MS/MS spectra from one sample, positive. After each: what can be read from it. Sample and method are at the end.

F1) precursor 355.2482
81.0688 5
85.1000 11
93.0686 5
95.0842 10
109.0998 5
113.0946 13
119.0842 4
133.1013 8 C10H13+
135.0805 4 C9H11O+
151.1119 5 C10H15O+
155.1068 11 C9H15O2+
161.0963 5 C11H13O+
163.0755 7 C10H11O2+
179.1069 13 C11H15O2+
181.1225 27 C11H17O2+
189.0913 7 C12H13O2+
211.1326 8 C12H19O3+
245.1901 5 C17H25O+
263.2010 34 C17H27O2+ loss of C3H8O3
273.1855 7 C18H25O2+ loss of C2H10O3
291.1958 100 C18H27O3+ loss of C2H8O2
323.2235 36
Which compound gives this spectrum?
C20H35O5+; most likely C20H34O5 as [M+H]+. No structure assigned. Confidence 0.95. Observed at 651 s.

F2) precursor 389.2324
79.0546 4 C6H7+
81.0702 18 C6H9+
93.0700 9 C7H9+
95.0856 6 C7H11+
105.0700 5 C8H9+
107.0857 4
109.0649 100 C7H9O+
109.1014 4 C8H13+
111.0805 8 C7H11O+
119.0857 9 C9H11+
121.1013 10 C9H13+
123.1170 18 C9H15+
133.1013 7 C10H13+
145.1014 5 C11H13+
147.1170 4
159.1169 5 C12H15+
161.1327 39 C12H17+
171.1171 4 C13H15+
185.1326 4
308.2306 4
371.2209 5
389.2324 13 C23H33O5+ precursor
Annotation?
The ion is C23H33O5+. Confidence 1.00. Observed at 652 s.

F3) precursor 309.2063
81.0701 9 C6H9+
95.0857 6 C7H11+
107.0857 4
109.1014 4
111.0442 14 C6H7O2+
121.1013 5 C9H13+
133.1014 5 C10H13+
135.1170 6 C10H15+
137.0599 100 C8H9O2+
147.1170 7 C11H15+
149.0964 5 C10H13O+
161.0964 7 C11H13O+
163.1120 4
175.1121 6 C12H15O+
179.1070 4 C11H15O2+
193.1226 4 C12H17O2+
203.1798 10 C15H23+
213.1640 4 C16H21+ loss of C2H8O4
231.1748 15 C16H23O+ loss of C2H6O3
249.1853 14 C16H25O2+ loss of C2H4O2
277.1805 44 C17H25O3+ loss of CH4O
295.1909 28 C17H27O4+ loss of CH2
Annotation?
The ion is C18H29O4+. Confidence 0.98. Observed at 643 s.

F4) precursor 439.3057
81.0701 18 C6H9+
83.0493 10 C5H7O+
93.0700 15 C7H9+
95.0492 50 C6H7O+
95.0856 10 C7H11+
103.0391 6 C4H7O3+
105.0700 7 C8H9+
107.0856 11 C8H11+
109.0650 18 C7H9O+
109.1013 100 C8H13+
121.1012 11 C9H13+
123.1169 12 C9H15+
135.1169 10 C10H15+
137.0598 24 C8H9O2+
141.0911 14 C8H13O2+
145.1013 8 C11H13+
151.1119 9 C10H15O+
159.1170 14 C12H15+
169.0862 34 C9H13O3+
177.1276 6 C12H17O+
193.1588 18 C13H21O+
219.1383 6 C14H19O2+
Which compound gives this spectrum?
The ion is C25H43O6+. Confidence 0.99. Observed at 655 s.

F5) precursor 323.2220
81.0701 3
93.0700 2
99.0805 5 C6H11O+
107.0856 4 C8H11+
109.1013 3
125.0962 3
135.0804 2
151.1119 2
165.0912 12 C10H13O2+
171.1017 3
193.1225 100 C12H17O2+
245.1902 3
263.2012 3
291.1958 19 C18H27O3+ loss of CH4O
What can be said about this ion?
The ion is C19H31O4+. Confidence 0.92. May be an in-source fragment of F1. Observed at 649 s.

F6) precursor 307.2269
81.0702 18 C6H9+
95.0857 18 C7H11+
107.0857 16 C8H11+
119.0858 13 C9H11+
121.1014 12 C9H13+
123.0807 12 C8H11O+
135.0806 15 C9H11O+
135.1170 11 C10H15+
145.1015 11 C11H13+
159.1172 18 C12H15+
163.1120 16 C11H15O+
173.1328 18 C13H17+
177.1277 22 C12H17O+
179.1433 13 C12H19O+
191.1433 19 C13H19O+
201.1276 15
229.1955 18 C17H25+ loss of C2H6O3
247.2061 28 C17H27O+ loss of C2H4O2
257.1903 32 C18H25O+ loss of CH6O2
275.2010 81 C18H27O2+ loss of CH4O
289.2167 11 C19H29O2+ loss of H2O
307.2282 100 C19H31O3+ precursor
What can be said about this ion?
C19H31O3+; most likely C19H30O3 as [M+H]+. No structure assigned. Confidence 0.80. Observed at 641 s.

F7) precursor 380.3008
85.1013 9 C6H13+
87.0442 7 C4H7O2+
89.0598 15 C4H9O2+
103.0390 3
103.0754 2
107.0704 3
117.0547 100 C5H9O3+
133.0860 3
135.0653 3
161.0812 2
163.0967 10 C7H15O4+
191.0916 3
223.1179 35 C9H19O6+
363.3121 2
Best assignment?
C19H42NO6+; most likely C19H38O6 as [M+NH4]+. No structure assigned. Confidence 0.99. Observed at 652 s.
Structure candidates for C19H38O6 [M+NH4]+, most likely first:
  methyl 2-[2-[2-(2-decoxyethoxy)ethoxy]ethoxy]acetate, CCCCCCCCCCOCCOCCOCCOCC(=O)OC 0.46
  other 0.54

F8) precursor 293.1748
101.0598 97 C5H9O2+
129.0547 100 C6H9O3+
191.1067 20 C12H15O2+
204.1147 2
219.1381 2
233.1539 88 C15H21O2+ loss of C2H4O2
261.1489 86 C16H21O3+ loss of CH4O
293.1768 5 C17H25O4+ precursor
What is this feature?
C17H25O4+; most likely C17H24O4 as [M+H]+. No structure assigned. Confidence 1.00. Observed at 641 s.
Structure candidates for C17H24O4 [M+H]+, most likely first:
  COC(=O)CCCC(=O)c1cc(C(C)C)c(OC)cc1C 0.11
  methyl 5-(4-ethoxy-2,3,6-trimethylphenyl)-5-oxopentanoate, CCOc1cc(C)c(C(=O)CCCC(=O)OC)c(C)c1C 0.06
  other 0.83

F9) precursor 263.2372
79.0545 14 C6H7+
81.0702 69 C6H9+
83.0858 14 C6H11+
91.0543 11 C7H7+
93.0700 20 C7H9+
95.0857 75 C7H11+
105.0700 13 C8H9+
107.0857 20 C8H11+
109.1013 49 C8H13+
119.0857 17 C9H11+
121.1014 26 C9H13+
123.1169 26 C9H15+
133.1013 23 C10H13+
135.1170 17 C10H15+
147.1170 20 C11H15+
149.1328 13 C11H17+
161.1328 18 C12H17+
163.1481 11 C12H19+
175.1483 13 C13H19+ loss of C5H12O
189.1641 13 C14H21+ loss of C4H10O
245.2268 37 C18H29+ loss of H2O
263.2377 100 C18H31O+ precursor
Which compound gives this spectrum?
The ion is C18H31O+. Likely class: Fatty Acyls. Confidence 1.00. Observed at 641 s.

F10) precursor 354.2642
81.0701 64 C6H9+
93.0700 41 C7H9+
95.0856 59 C7H11+
107.0856 53 C8H11+
109.1014 57 C8H13+
119.0857 40 C9H11+
121.1014 44 C9H13+
123.0805 38 C8H11O+
123.1169 31 C9H15+
125.0598 28 C7H9O2+
125.0960 28 C8H13O+
133.1014 33 C10H13+
145.1014 30 C11H13+
147.1169 28 C11H15+
149.1326 26 C11H17+
159.1171 29 C12H15+
277.1803 43 C17H25O3+ loss of C3H11NO
277.2154 27
287.2005 61 C19H27O2+ loss of CH9NO2
290.1836 44
305.2115 100 C19H29O3+ loss of CH7NO
319.2274 36 C20H31O3+ loss of H2O + NH3
What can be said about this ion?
C20H36NO4+; most likely C20H32O4 as [M+NH4]+. No structure assigned. Confidence 0.97. Observed at 645 s.

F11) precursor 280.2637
81.0701 90 C6H9+
83.0857 50 C6H11+
93.0700 22 C7H9+
95.0856 100 C7H11+
97.1013 38 C7H13+
100.0757 17 C5H10NO+
105.0700 16 C8H9+
107.0856 22 C8H11+
109.1013 68 C8H13+
114.0915 17 C6H12NO+
119.0856 25 C9H11+
121.1013 28 C9H13+
123.1169 32 C9H15+
133.1013 35 C10H13+
135.1169 20 C10H15+
147.1169 27 C11H15+
149.1327 17 C11H17+
161.1327 24
163.1483 16 C12H19+
245.2267 62 C18H29+ loss of H2O + NH3
263.2372 56 C18H31O+ loss of NH3
280.2637 39 C18H34NO+ precursor
Which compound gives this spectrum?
The ion is C18H34NO+. Confidence 0.99. Observed at 642 s.

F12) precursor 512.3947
81.0701 16 C6H9+
89.0598 9
95.0856 19 C7H11+
97.1013 10 C7H13+
100.1121 40 C6H14N+
107.0856 13 C8H11+
109.1013 12 C8H13+
114.1278 27 C7H16N+
125.0962 15 C8H13O+
135.0806 10 C9H11O+
152.1071 7 C9H14NO+
153.0912 10 C9H13O2+
170.1177 100 C9H16NO2+
182.1541 12 C11H20NO+
200.1647 10 C11H22NO2+
202.1439 27 C10H20NO3+
203.1277 10 C10H19O4+
214.1803 30 C12H24NO2+
252.1961 8 C15H26NO2+
279.2322 47 C18H31O2+
311.2584 12 C19H35O3+
512.3950 11 C29H54NO6+ precursor
Which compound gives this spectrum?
The ion is C29H54NO6+. Confidence 0.97. Observed at 649 s.

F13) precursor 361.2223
111.0077 4 C5H3O3+
129.0183 100 C5H5O4+
139.0027 4
157.0133 7 C6H5O5+
185.0810 42 C9H13O4+
329.2112 3
What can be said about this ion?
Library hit: Tributyl citrate; C18H32O7; [M+H]+; CCCCOC(=O)CC(O)(CC(=O)OCCCC)C(=O)OCCCC. Observed at 650 s.

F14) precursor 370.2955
81.0702 3
85.1014 23 C6H13+
89.0599 30
91.0541 2
93.0701 10 C7H9+
95.0493 5 C6H7O+
95.0856 2
107.0857 2
109.1014 2
119.0856 2
121.0650 75 C8H9O+
121.1010 2
133.0861 18
139.0756 8 C8H11O2+
147.0807 5 C10H11O+
149.0963 2
165.0913 56 C10H13O2+
183.1021 3
209.1174 5
227.1282 100 C12H19O4+
Which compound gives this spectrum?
C21H40NO4+; most likely C21H36O4 as [M+NH4]+. No structure assigned. Likely class: Phenol ethers. Confidence 0.99. Observed at 648 s.
Structure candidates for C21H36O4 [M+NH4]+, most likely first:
  CCCCCCC(C)(C)c1ccc(OCCOCCOCCO)cc1 0.29
  other 0.71

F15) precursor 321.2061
79.0545 16 C6H7+
81.0701 7 C6H9+
97.0649 22 C6H9O+
107.0857 7 C8H11+
111.0806 53 C7H11O+
121.1015 6 C9H13+
125.0599 9 C7H9O2+
129.0912 7 C7H13O2+
143.0704 82 C7H11O3+
147.1170 6 C11H15+
157.0862 18 C8H13O3+
165.1274 6 C11H17O+
175.0968 25 C8H15O4+
191.1068 100 C12H15O2+
191.1426 8 C13H19O+
243.1747 50 C17H23O+ loss of C2H6O3
243.2108 7 C18H27+ loss of CH2O4
261.2216 22
271.2059 6
289.1804 50 C18H25O3+ loss of CH4O
289.2166 58
321.2055 12 C19H29O4+ precursor
What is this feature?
C19H29O4+; most likely C19H28O4 as [M+H]+. No structure assigned. Confidence 0.91. Observed at 658 s.

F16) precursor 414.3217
81.0701 3
85.1014 22 C6H13+
89.0599 49
91.0543 3
93.0700 10 C7H9+
95.0493 4
95.0857 3
119.0857 3
121.0650 71 C8H9O+
133.0861 26
147.0806 7 C10H11O+
149.0964 3
156.1022 16 C8H14NO2+
165.0913 47 C10H13O2+
177.1123 6
183.1019 6 C10H15O3+
209.1174 13 C12H17O3+
247.2060 7
271.1544 100 C14H23O5+
291.2319 6
365.2345 3
397.2958 8 C23H41O5+ loss of NH3
Which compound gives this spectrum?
The ion is C23H44NO5+. Confidence 1.00. Observed at 648 s.

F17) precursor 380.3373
83.0858 6 C6H11+
85.1014 29 C6H13+
87.0442 8 C4H7O2+
87.0806 3
89.0598 100
97.1013 2
99.1170 2
103.0754 5 C5H11O2+
107.0704 4
117.0547 5 C5H9O3+
131.1068 15 C7H15O2+
133.0860 12
147.1017 4
151.0967 2
177.1125 2
195.1229 25 C8H19O5+
219.1383 5
229.2165 15
243.2320 3
287.2584 10 C17H35O3+ loss of C3H11NO2
363.3109 13 C20H43O5+ loss of NH3
Best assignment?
3,6,9,12-Tetraoxatetracosan-1-ol, CCCCCCCCCCCCOCCOCCOCCOCCO or a close isomer (C20H42O5, [M+NH4]+). Confidence 0.92. Observed at 654 s.
Structure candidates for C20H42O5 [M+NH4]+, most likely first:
  3,6,9,12-Tetraoxatetracosan-1-ol, CCCCCCCCCCCCOCCOCCOCCOCCO 0.33
  CCCCCCCCCCOCCOCCOCC(C)OCC(C)O (in silico) 0.07
  other 0.60

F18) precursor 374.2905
81.0701 14 C6H9+
93.0700 5 C7H9+
95.0856 14 C7H11+
107.0857 5 C8H11+
109.1013 9 C8H13+
121.1013 7 C9H13+
123.1170 6 C9H15+
133.1014 5 C10H13+
135.1170 7 C10H15+
137.1327 6 C10H17+
139.0755 5 C8H11O2+
147.1169 4
149.1327 4 C11H17+
181.1225 7 C11H17O2+
229.1955 9 C17H25+
247.2060 16 C17H27O+
265.2169 4 C17H29O2+
275.2011 9 C18H27O2+ loss of C2H13NO3
279.2323 100 C18H31O2+ loss of C2H9NO3
293.2113 16 C18H29O3+ loss of C2H11NO2
307.2276 7 C19H31O3+ loss of CH9NO2
325.2386 12 C19H33O4+ loss of CH7NO
What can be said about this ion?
The ion is C20H40NO5+. Confidence 1.00. Observed at 645 s.

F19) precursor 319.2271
81.0702 7 C6H9+
93.0701 5 C7H9+
95.0857 10 C7H11+
107.0857 7 C8H11+
109.1013 6 C8H13+
117.0548 5 C5H9O3+
119.0856 5 C9H11+
121.1014 8 C9H13+
123.0806 5 C8H11O+
133.1013 5 C10H13+
145.1014 5 C11H13+
159.1172 6 C12H15+
171.1170 5 C13H15+
173.1328 5 C13H17+
185.1327 5 C14H17+
241.1955 13 C18H25+ loss of C2H6O3
251.1802 6 C19H23+ loss of CH8O3
259.2061 6 C18H27O+ loss of C2H4O2
269.1903 16 C19H25O+ loss of CH6O2
287.2009 100 C19H27O2+ loss of CH4O
301.2167 12 C20H29O2+ loss of H2O
319.2311 33
Best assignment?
C20H31O3+; most likely C20H30O3 as [M+H]+. No structure assigned. Confidence 0.84. Observed at 650 s.

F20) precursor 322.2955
81.0702 5 C6H9+
83.0858 6 C6H11+
85.1014 59 C6H13+
89.0599 100
99.1171 6 C7H15+
103.0755 7 C5H11O2+
107.0704 8 C4H11O3+
109.1013 5 C8H13+
111.0806 4 C7H11O+
131.1069 5 C7H15O2+
133.0860 12
141.1640 4 C10H21+
143.0707 6
151.0967 41 C6H15O4+
165.0914 5
191.1065 5
192.1104 7
229.2165 5 C14H29O2+ loss of C3H11NO2
243.2323 6 C15H31O2+ loss of C2H9NO2
244.1782 6
290.1829 9
305.2695 19 C17H37O4+ loss of NH3
What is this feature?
C17H40NO4+; most likely C17H36O4 as [M+NH4]+. No structure assigned. Likely class: Organooxygen compounds. Confidence 0.92. Observed at 647 s.
Structure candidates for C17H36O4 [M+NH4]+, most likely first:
  2-[2-(2-undecoxyethoxy)ethoxy]ethanol, CCCCCCCCCCCOCCOCCOCCO 0.20
  other 0.80

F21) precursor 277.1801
81.0702 15 C6H9+
93.0700 7 C7H9+
95.0856 11 C7H11+
107.0856 9 C8H11+
109.0648 8 C7H9O+
109.1014 7 C8H13+
111.0441 12 C6H7O2+
119.0857 9 C9H11+
121.1013 10 C9H13+
123.1169 6 C9H15+
133.1013 8 C10H13+
135.1169 6 C10H15+
137.0599 100 C8H9O2+
147.1170 11 C11H15+
149.0965 6 C10H13O+
161.0964 8 C11H13O+
175.1121 7 C12H15O+
203.1797 8 C15H23+ loss of C2H2O3
217.1589 9 C15H21O+ loss of C2H4O2
231.1747 9 C16H23O+ loss of CH2O2
245.1539 9 C16H21O2+ loss of CH4O
277.1809 17 C17H25O3+ precursor
Identity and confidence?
The ion is C17H25O3+. Confidence 1.00. Observed at 644 s.

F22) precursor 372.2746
81.0701 38 C6H9+
93.0700 38 C7H9+
95.0856 36 C7H11+
107.0857 25 C8H11+
109.1013 26 C8H13+
121.1013 39 C9H13+
133.1014 48 C10H13+
135.1170 30 C10H15+
137.0599 28 C8H9O2+
145.1013 20 C11H13+
147.1169 23 C11H15+
151.1119 37 C10H15O+
161.0962 20 C11H13O+
169.1225 22 C10H17O2+
175.1120 23 C12H15O+
255.1747 40 C18H23O+
273.1853 100 C18H25O2+ loss of C2H13NO3
277.2166 33 C18H29O2+ loss of C2H9NO3
287.2008 49 C19H27O2+ loss of CH11NO3
291.1957 40 C18H27O3+ loss of C2H11NO2
305.2117 80 C19H29O3+ loss of CH9NO2
323.2230 78 C19H31O4+ loss of CH7NO
What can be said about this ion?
The ion is C20H38NO5+. Confidence 1.00. Observed at 639 s.

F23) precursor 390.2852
81.0701 18 C6H9+
83.0494 21 C5H7O+
95.0856 13 C7H11+
97.0649 18 C6H9O+
101.0598 31 C5H9O2+
111.0442 100 C6H7O2+
115.0755 59 C6H11O2+
121.1013 16 C9H13+
129.0547 74 C6H9O3+
135.1169 14 C10H15+
139.1119 32 C9H15O+
143.0704 63 C7H11O3+
147.0654 14 C6H11O4+
153.1276 17 C10H17O+
161.0811 78 C7H13O4+
163.1483 21 C12H19+
171.1382 32 C10H19O2+
181.1588 20 C12H21O+
185.1535 15 C11H21O2+
213.1849 19 C13H25O2+
341.2390 13
359.2437 13 C19H35O6+ loss of CH5N
Best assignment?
C20H40NO6+; most likely C20H36O6 as [M+NH4]+. No structure assigned. Confidence 0.98. Observed at 653 s.

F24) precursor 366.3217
83.0857 13 C6H11+
85.1013 100 C6H13+
87.0442 10 C4H7O2+
87.0806 5 C5H11O+
89.0598 98
97.1013 5 C7H13+
99.1169 10 C7H15+
103.0754 9 C5H11O2+
107.0703 3
117.0911 10 C6H13O2+
131.1068 4 C7H15O2+
133.0860 29
141.1638 14 C10H21+
147.1018 4 C7H15O3+
175.1333 4
185.1902 13 C12H25O+
191.1279 6 C9H19O4+
209.1385 6 C9H21O5+
229.2165 11
273.2427 16 C16H33O3+ loss of C3H11NO2
291.2534 3
349.2953 43 C19H41O5+ loss of NH3
Annotation?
C19H44NO5+; most likely C19H40O5 as [M+NH4]+. No structure assigned. Confidence 0.99. Observed at 640 s.

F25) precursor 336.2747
85.1014 11 C6H13+
87.0442 7 C4H7O2+
89.0598 28
103.0391 3
103.0754 4 C5H11O2+
107.0704 8 C4H11O3+
117.0547 100 C5H9O3+
117.0911 4
119.0704 4
133.0860 4
147.0652 3
151.0967 35 C6H15O4+
179.0916 33 C7H15O5+
219.1383 3
220.1417 7
319.2849 3
Best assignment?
C17H38NO5+; most likely C17H34O5 as [M+NH4]+. No structure assigned. Confidence 0.98. Observed at 654 s.
Structure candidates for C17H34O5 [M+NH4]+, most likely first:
  methyl 2-[2-(2-decoxyethoxy)ethoxy]acetate, CCCCCCCCCCOCCOCCOCC(=O)OC 0.22
  other 0.78

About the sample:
Source given for the study: environmental samples
Mass spectrometer: Q Exactive
Study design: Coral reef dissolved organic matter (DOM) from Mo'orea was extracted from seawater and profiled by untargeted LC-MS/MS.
Method: Q Exactive LC-MS/MS, PPL extract
Setting: coral reef, Mo'orea
Material: seawater DOM (PPL extract)
Study: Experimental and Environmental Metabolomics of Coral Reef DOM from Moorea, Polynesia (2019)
